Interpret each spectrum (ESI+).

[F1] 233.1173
++++ (>50%)	233.1174 [precursor]
+++ (20-50%)	215.1066 [C14H15O2+]
++ (5-20%)	187.1118 [C13H15O+]
+ (<5%)	111.0439 [C6H7O2+]; 135.0805 [C9H11O+]; 149.0598 [C9H9O2+]; 159.0805 [C11H11O+]; 161.0961; 173.0960 [C12H13O+]; 187.0750 [C12H11O2+]; 191.1065 [C12H15O2+]; 205.0859 [C12H13O3+]; 205.1223 [C13H17O2+]
Call: Composition C14H17O3+; not identified further. Estimated probability 0.99. RT 6.8 min.

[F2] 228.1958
++++ (>50%)	175.1482 [C13H19+]; 193.1588 [C13H21O+]; 210.1855 [C13H24NO+]; 228.1959 [precursor]
+++ (20-50%)	95.0853 [C7H11+]; 109.1011 [C8H13+]; 211.1695 [C13H23O2+]
++ (5-20%)	97.1010 [C7H13+]; 111.0803 [C7H11O+]; 119.0855 [C9H11+]; 123.1169 [C9H15+]; 133.1012 [C10H13+]; 135.1169 [C10H15+]; 137.0963; 147.1170 [C11H15+]; 149.1325 [C11H17+]; 151.1119 [C10H15O+]; 151.1482 [C11H19+]
Call: Composition C13H26NO2+; not identified further. Likely class: Fatty Acyls. Estimated probability 1.00. RT 6.9 min.

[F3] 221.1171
++++ (>50%)	193.0860 [C11H13O3+]; 221.1174 [precursor]
+++ (20-50%)	203.1068 [C13H15O2+]
++ (5-20%)	121.0647 [C8H9O+]; 135.0804 [C9H11O+]; 149.0597 [C9H9O2+]; 149.0961 [C10H13O+]; 151.0753 [C9H11O2+]; 163.1119 [C11H15O+]; 165.0910 [C10H13O2+]; 175.1117 [C12H15O+]; 177.0911 [C11H13O2+]; 179.0705 [C10H11O3+]; 179.1067 [C11H15O2+]; 203.1431
+ (<5%)	99.0439 [C5H7O2+]; 165.0545 [C9H9O3+]; 175.0755 [C11H11O2+]
Call: Composition C13H17O3+; not identified further. Estimated probability 1.00. RT 7.2 min.

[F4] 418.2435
++++ (>50%)	201.1122 [C10H17O4+]
+++ (20-50%)	111.0439 [C6H7O2+]; 129.0546 [C6H9O3+]; 183.1015 [C10H15O3+]; 401.2171 [C20H33O8+]
++ (5-20%)	101.0595 [C5H9O2+]; 147.0652 [C6H11O4+]; 255.1592 [C14H23O4+]; 311.1489; 329.1595
Call: Level 3: C20H32O8 | [M+NH4]+ | (AA-BD)2 cylic or isomer | O=C1CCCCC(=O)OCCCCOC(=O)CCCCC(=O)OCCCCO1. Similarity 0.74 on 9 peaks. RT 7.3 min.

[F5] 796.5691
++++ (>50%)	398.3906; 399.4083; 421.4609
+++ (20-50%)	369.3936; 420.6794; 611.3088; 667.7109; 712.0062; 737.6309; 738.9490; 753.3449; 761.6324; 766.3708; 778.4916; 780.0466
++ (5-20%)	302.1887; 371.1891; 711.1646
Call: Unassigned. RT 8.3 min.

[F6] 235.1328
++++ (>50%)	217.1223 [C14H17O2+]; 235.1328 [precursor]
+++ (20-50%)	149.0597 [C9H9O2+]; 179.0702 [C10H11O3+]; 189.1275 [C13H17O+]
++ (5-20%)	95.0488 [C6H7O+]; 113.0595 [C6H9O2+]; 128.9534; 161.0961 [C11H13O+]; 189.0908 [C12H13O2+]
+ (<5%)	123.0803 [C8H11O+]; 135.0804; 147.0804; 151.0752 [C9H11O2+]; 175.1118; 179.1065
Call: C14H19O3+; most likely C14H18O3 as [M+H]+. No structure assigned. Estimated probability 0.98. RT 8.6 min.
Candidates for C14H18O3 [M+H]+, with the chance of each: 0.06 CCOc1ccc(C2(C(=O)O)CC2(C)C)cc1 | 0.04 3-(4-ethoxyphenyl)-4-methylpent-2-enoic acid, CCOc1ccc(C(=CC(=O)O)C(C)C)cc1 | 0.90 none of these

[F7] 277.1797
++++ (>50%)	109.1010 [C8H13+]; 149.0597 [C9H9O2+]
+++ (20-50%)	217.1586 [C15H21O+]; 259.1689 [C17H23O2+]; 277.1783 [precursor]
++ (5-20%)	93.0695 [C7H9+]; 95.0853 [C7H11+]; 121.0282 [C7H5O2+]; 135.0804 [C9H11O+]; 137.0960 [C9H13O+]; 140.1434; 155.1067 [C9H15O2+]; 189.1275 [C13H17O+]; 201.1271 [C14H17O+]; 215.1430 [C15H19O+]; 221.1172 [C13H17O3+]
+ (<5%)	165.0910 [C10H13O2+]; 203.0701
Call: Composition C17H25O3+; not identified further. Estimated probability 1.00. RT 8.9 min.

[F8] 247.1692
++++ (>50%)	191.1066 [C12H15O2+]; 247.1691 [precursor]
+++ (20-50%)	201.1274 [C14H17O+]
++ (5-20%)	125.0961 [C8H13O+]; 149.0597 [C9H9O2+]; 163.1118 [C11H15O+]; 173.0961 [C12H13O+]; 219.1380 [C14H19O2+]; 229.1586 [C16H21O+]
+ (<5%)	97.1009; 177.0909 [C11H13O2+]
Call: Composition C16H23O2+; not identified further. Estimated probability 1.00. RT 9.0 min.

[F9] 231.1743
++++ (>50%)	203.1429 [C14H19O+]; 231.1739 [precursor]
+++ (20-50%)	175.1117 [C12H15O+]
++ (5-20%)	109.0282; 109.1011 [C8H13+]; 135.0803 [C9H11O+]; 147.0804 [C10H11O+]; 149.0961 [C10H13O+]; 161.0960 [C11H13O+]; 185.1322 [C14H17+]; 189.1274 [C13H17O+]; 203.1068
+ (<5%)	107.0491; 109.0645 [C7H9O+]; 133.0648 [C9H9O+]; 149.0596; 175.0759
Call: Composition C16H23O+; not identified further. Estimated probability 0.99. RT 9.4 min.

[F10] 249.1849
++++ (>50%)	249.1848 [precursor]
+++ (20-50%)	179.1066 [C11H15O2+]
++ (5-20%)	109.1010 [C8H13+]; 135.0804 [C9H11O+]; 149.0961 [C10H13O+]; 151.0753 [C9H11O2+]; 161.0961 [C11H13O+]; 163.1118 [C11H15O+]; 175.1118 [C12H15O+]; 203.1429 [C14H19O+]; 231.1380; 231.1743 [C16H23O+]
+ (<5%)	133.0647 [C9H9O+]; 147.0805 [C10H11O+]; 165.0911 [C10H13O2+]; 177.1275 [C12H17O+]; 189.1274 [C13H17O+]; 193.1223 [C12H17O2+]
Call: C16H25O2+; most likely C16H24O2 as [M+H]+. No structure assigned. Estimated probability 0.97. RT 9.9 min.

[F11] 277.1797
++++ (>50%)	221.1172 [C13H17O3+]; 277.1797 [precursor]
++ (5-20%)	165.0546 [C9H9O3+]; 193.1224 [C12H17O2+]
Call: Composition C17H25O3+; not identified further. Estimated probability 1.00. RT 10.6 min.

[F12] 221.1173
++++ (>50%)	221.1174 [precursor]
++ (5-20%)	137.0599 [C8H9O2+]; 165.0547 [C9H9O3+]; 193.1225 [C12H17O2+]
+ (<5%)	125.0598 [C7H9O2+]; 133.1013 [C10H13+]; 151.0757; 151.1119 [C10H15O+]; 163.0756; 175.1119 [C12H15O+]
Call: Composition C13H17O3+; not identified further. Estimated probability 1.00. RT 10.9 min.

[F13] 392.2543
++++ (>50%)	308.1967 [C16H26N3O3+]
+++ (20-50%)	374.2436 [C21H32N3O3+]; 392.2542 [precursor]
++ (5-20%)	207.1129 [C11H15N2O2+]
+ (<5%)	224.1395
Call: C21H34N3O4+; most likely C21H33N3O4 as [M+H]+. No structure assigned. Likely class: Benzene and substituted derivatives. Estimated probability 0.99. RT 11.1 min.
Candidates for C21H33N3O4 [M+H]+, with the chance of each: 0.04 CC(C)(C)C(=O)Nc1cc(NC(=O)C(C)(C)C)c(O)c(NC(=O)C(C)(C)C)c1 (in silico) | 0.04 CC(C)CC(=O)Nc1cc(NC(=O)CC(C)C)c(O)c(NC(=O)CC(C)C)c1 (in silico) | 0.03 CCCCC(=O)Nc1cc(NC(=O)CCCC)c(O)c(NC(=O)CCCC)c1 (in silico) | 0.89 none of these

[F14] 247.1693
++++ (>50%)	247.1691 [precursor]
++ (5-20%)	135.0803 [C9H11O+]; 149.0598 [C9H9O2+]; 149.0961 [C10H13O+]; 151.0754 [C9H11O2+]; 163.1118 [C11H15O+]; 177.0911 [C11H13O2+]; 191.1066 [C12H15O2+]
+ (<5%)	109.1011 [C8H13+]; 163.0753 [C10H11O2+]; 165.0910 [C10H13O2+]; 177.1265 [C12H17O+]; 201.1266 [C14H17O+]; 205.1209; 206.9764; 219.1379 [C14H19O2+]; 229.1242; 229.1594 [C16H21O+]
Call: Composition C16H23O2+; not identified further. Estimated probability 1.00. RT 11.6 min.

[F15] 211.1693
++++ (>50%)	211.1693 [precursor]
+++ (20-50%)	127.0753 [C7H11O2+]
++ (5-20%)	95.0852 [C7H11+]; 109.1011 [C8H13+]; 123.1168 [C9H15+]; 165.1638 [C12H21+]
+ (<5%)	97.1010 [C7H13+]; 109.0647 [C7H9O+]; 111.1167 [C8H15+]; 113.0596 [C6H9O2+]; 123.0804 [C8H11O+]; 132.0527; 137.0961 [C9H13O+]; 141.0911 [C8H13O2+]; 151.1117 [C10H15O+]; 151.1482 [C11H19+]; 155.1068 [C9H15O2+]; 193.1589 [C13H21O+]
Call: C13H23O2+; most likely C13H22O2 as [M+H]+. No structure assigned. Estimated probability 0.99. RT 11.7 min.
Candidates for C13H22O2 [M+H]+, with the chance of each: 0.17 2-heptyl-3,4-dimethyl-2H-furan-5-one, CCCCCCCC1OC(=O)C(C)=C1C | 0.04 5-methyl-3-(5-methylheptyl)furan-2(5H)-one, CCC(C)CCCCC1=CC(C)OC1=O | 0.03 3-nonylideneoxolan-2-one, CCCCCCCCC=C1CCOC1=O | 0.76 none of these

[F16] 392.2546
++++ (>50%)	308.1965 [C16H26N3O3+]
+++ (20-50%)	374.2433 [C21H32N3O3+]; 392.2537 [precursor]
++ (5-20%)	207.1126 [C11H15N2O2+]
+ (<5%)	224.1391; 307.1840
Call: C21H34N3O4+; most likely C21H33N3O4 as [M+H]+. No structure assigned. Likely class: Benzene and substituted derivatives. Estimated probability 0.99. RT 12.2 min.
Candidates for C21H33N3O4 [M+H]+, with the chance of each: 0.04 CC(C)(C)C(=O)Nc1cc(NC(=O)C(C)(C)C)c(O)c(NC(=O)C(C)(C)C)c1 (in silico) | 0.04 CC(C)CC(=O)Nc1cc(NC(=O)CC(C)C)c(O)c(NC(=O)CC(C)C)c1 (in silico) | 0.03 CCCCC(=O)Nc1cc(NC(=O)CCCC)c(O)c(NC(=O)CCCC)c1 (in silico) | 0.89 none of these

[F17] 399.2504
++++ (>50%)	199.0729 [C6H16O5P+]
+++ (20-50%)	299.1616 [C12H28O6P+ from *OP(=O)(OCCOCCCC)OCCOCCCC]
++ (5-20%)	98.9840 [H4O4P+]; 101.0958 [C6H13O+ from *CCOCCCC]; 143.0103 [C2H8O5P+]
+ (<5%)	124.9997 [C2H6O4P+]; 243.0984 [C8H20O6P+]
Call: Level 2: Tri(butoxyethyl)phosphate | C18H39O7P | [M+H]+ | CCCCOCCOP(=O)(OCCOCCCC)OCCOCCCC. Belongs to Organic acids and derivatives / Organic phosphoric acids and derivatives. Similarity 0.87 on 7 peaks. RT 13.3 min.

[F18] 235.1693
++++ (>50%)	235.1694 [precursor]
++ (5-20%)	123.0440 [C7H7O2+]; 128.9535; 137.0597 [C8H9O2+]; 151.0753 [C9H11O2+]; 161.0961 [C11H13O+]; 165.0911 [C10H13O2+]; 179.1067 [C11H15O2+]; 193.1223 [C12H17O2+]; 207.1744 [C14H23O+]; 217.1588 [C15H21O+]
+ (<5%)	97.1009 [C7H13+]; 125.0596 [C7H9O2+]; 133.1011 [C10H13+]; 139.0752 [C8H11O2+]; 147.0805 [C10H11O+]; 175.1118 [C12H15O+]; 189.1639 [C14H21+]
Call: Composition C15H23O2+; not identified further. Estimated probability 1.00. RT 13.9 min.

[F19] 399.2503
++++ (>50%)	199.0729 [C6H16O5P+]
+++ (20-50%)	299.1614 [C12H28O6P+ from *OP(=O)(OCCOCCCC)OCCOCCCC]
++ (5-20%)	98.9839 [H4O4P+]; 101.0958 [C6H13O+ from *CCOCCCC]; 143.0103 [C2H8O5P+]; 399.2446
+ (<5%)	124.9997 [C2H6O4P+]; 243.0993 [C8H20O6P+]
Call: [M+H]+, C18H39O7P, CCCCOCCOP(=O)(OCCOCCCC)OCCOCCCC, Tri(butoxyethyl)phosphate [level 2]. (Organic acids and derivatives / Organic phosphoric acids and derivatives). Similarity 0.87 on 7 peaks. RT 14.3 min.

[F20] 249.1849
++++ (>50%)	249.1848 [precursor]
++ (5-20%)	135.0804 [C9H11O+]; 149.0961 [C10H13O+]; 151.0753 [C9H11O2+]; 163.1118 [C11H15O+]; 165.0910 [C10H13O2+]; 175.1117 [C12H15O+]; 179.1066 [C11H15O2+]; 193.1223 [C12H17O2+]; 231.1743 [C16H23O+]
+ (<5%)	109.1010 [C8H13+]; 133.0647 [C9H9O+]; 147.0804 [C10H11O+]; 161.0961 [C11H13O+]; 177.1274 [C12H17O+]; 189.1274 [C13H17O+]; 191.1430 [C13H19O+]; 207.1376 [C13H19O2+]
Call: C16H25O2+; most likely C16H24O2 as [M+H]+. No structure assigned. Estimated probability 0.97. RT 14.6 min.

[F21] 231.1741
++++ (>50%)	231.1742 [precursor]
++ (5-20%)	135.0805 [C9H11O+]; 175.1115 [C12H15O+]; 189.1276 [C13H17O+]
+ (<5%)	90.8956; 96.9463; 109.1008 [C8H13+]; 133.0643 [C9H9O+]; 147.0804 [C10H11O+]; 149.0963 [C10H13O+]; 161.0961 [C11H13O+]; 161.1342; 175.0156; 175.0751; 175.1485 [C13H19+]; 203.1090; 203.1426 [C14H19O+]; 203.1800 [C15H23+]
Call: Composition C16H23O+; not identified further. Estimated probability 0.99. RT 15.1 min.

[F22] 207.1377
++++ (>50%)	207.1379 [precursor]
+++ (20-50%)	91.0539 [C7H7+]
++ (5-20%)	129.0699 [C10H9+]; 135.0804 [C9H11O+]; 149.0961 [C10H13O+]; 151.0753 [C9H11O2+]; 161.0962 [C11H13O+]; 163.1119 [C11H15O+]; 165.0911 [C10H13O2+]
+ (<5%)	95.0488 [C6H7O+]; 107.0490 [C7H7O+]; 121.0647 [C8H9O+]; 123.0440 [C7H7O2+]; 123.0804 [C8H11O+]; 147.0807 [C10H11O+]; 164.9301; 179.1066 [C11H15O2+]; 189.1275 [C13H17O+]
Call: C13H19O2+; most likely C13H18O2 as [M+H]+. No structure assigned. Estimated probability 0.90. RT 15.2 min.

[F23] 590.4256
++++ (>50%)	133.0858; 247.2054 [C17H27O+]; 291.2318 [C19H31O2+]
+++ (20-50%)	121.0646 [C8H9O+]; 165.0909 [C10H13O2+]; 177.1122
++ (5-20%)	128.9536; 146.9813; 147.0805 [C10H11O+]; 209.1172 [C12H17O3+]; 273.2202 [C19H29O+]; 385.2822; 447.2584 [C22H39O9+]; 503.2119; 531.2497
+ (<5%)	149.0966 [C10H13O+]; 289.2531 [C20H33O+]; 407.2592
Call: C31H60NO9+; most likely C31H56O9 as [M+NH4]+. No structure assigned. Estimated probability 0.97. RT 16.0 min.
Candidates for C31H56O9 [M+NH4]+, with the chance of each: 0.48 CCCCCCCCCc1ccc(OCCOCCOCCOCCOCCOCCOCCOCCO)cc1 | 0.04 CCC(C)CCC(CC)c1ccc(OCCOCCOCCOCCOCCOCCOCCOCCO)cc1 | 0.04 CCCCCCC(C)(C)c1ccc(OCCOCCOCCOCCOCCOCCOCCOCCO)cc1 | 0.03 CCCCC(CCCC)c1ccc(OCCOCCOCCOCCOCCOCCOCCOCCO)cc1 | 0.41 none of these

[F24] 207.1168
++++ (>50%)	129.0698 [C10H9+]; 207.1167 [precursor]
++ (5-20%)	91.0539 [C7H7+]; 178.0777 [C14H10+•]; 179.0856 [C14H11+]
Call: Composition C16H15+; not identified further. Estimated probability 1.00. RT 17.5 min.

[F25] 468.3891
++++ (>50%)	133.0857
+++ (20-50%)	177.1119; 283.1747 [C12H27O7+]
++ (5-20%)	195.1228 [C8H19O5+]; 239.1496 [C10H23O6+]; 257.2477 [C16H33O2+]; 451.3622 [C24H51O7+]
+ (<5%)	97.1012; 117.0909
Call: C24H54NO7+; most likely C24H50O7 as [M+NH4]+. No structure assigned. Likely class: Organooxygen compounds. Estimated probability 0.93. RT 18.5 min.
Candidates for C24H50O7 [M+NH4]+, with the chance of each: 0.30 Hexaethylene glycol monododecyl ether, CCCCCCCCCCCCOCCOCCOCCOCCOCCOCCO | 0.07 CCCCCCCCCCC(C)OCCOCCOCCOCCOCCOCCO (in silico) | 0.07 CC(C)CC(C)CC(CC(C)C)OCCOCCOCCOCCOCCOCCO | 0.56 none of these

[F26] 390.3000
++++ (>50%)	390.2994 [precursor]
+++ (20-50%)	98.0961 [C6H12N+]; 372.2893 [C24H38NO2+]
++ (5-20%)	315.2313 [C21H31O2+]
+ (<5%)	306.1805
Call: C24H40NO3+; most likely C24H39NO3 as [M+H]+. No structure assigned. Estimated probability 0.93. RT 18.6 min.

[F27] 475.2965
++++ (>50%)	363.1715 [C20H28O4P+]
+++ (20-50%)	307.1091 [C16H20O4P+]
++ (5-20%)	251.0462 [C12H12O4P+]; 419.2344 [C24H36O4P+]
Call: C28H44O4P+; most likely C28H43O4P as [M+H]+. No structure assigned. Likely class: Organic phosphoric acids and derivatives. Estimated probability 0.99. RT 19.6 min.
Candidates for C28H43O4P [M+H]+, with the chance of each: 0.36 bis(2,4-ditert-butylphenyl) hydrogen phosphate, CC(C)(C)c1ccc(OP(=O)(O)Oc2ccc(C(C)(C)C)cc2C(C)(C)C)c(C(C)(C)C)c1 | 0.64 none of these

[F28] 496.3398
++++ (>50%)	184.0734 [C5H15NO4P+]
+++ (20-50%)	104.1068 [C5H14NO+]; 496.3400 [precursor]
++ (5-20%)	478.3292 [C24H49NO6P+]
+ (<5%)	313.2738
Call: lysophosphatidylcholine; LPC 16:0; C24H50NO7P; [M+H]+. RT 19.9 min.

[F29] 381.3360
++++ (>50%)	363.3254 [C24H43O2+]
+++ (20-50%)	109.1010 [C8H13+]; 151.1481 [C11H19+]; 345.3150 [C24H41O+]
++ (5-20%)	95.0852 [C7H11+]; 97.1009 [C7H13+]; 111.0803 [C7H11O+]; 111.1166 [C8H15+]; 123.1168 [C9H15+]; 137.1324 [C10H17+]; 149.1323 [C11H17+]; 163.1482 [C12H19+]; 165.1635 [C12H21+]; 191.1795 [C14H23+]; 193.1950; 221.1894 [C15H25O+]
+ (<5%)	205.1952 [C15H25+]; 233.2258 [C17H29+]
Call: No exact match. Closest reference: FA 22:1 ([M+H]+ 339.3258), shifted by +42.0106 (+C2H2O). So [M+H]+ of C24H44O3. The scaffold is a hypothesis. RT 20.8 min.

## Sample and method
Sample origin: Homo sapiens
Instrument: LTQ Orbitrap Velos
Material: primary lung fibroblasts
Method: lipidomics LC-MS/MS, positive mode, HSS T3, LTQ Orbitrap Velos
Time: 24 h
Treatment: icMERS-CoV infection
Title: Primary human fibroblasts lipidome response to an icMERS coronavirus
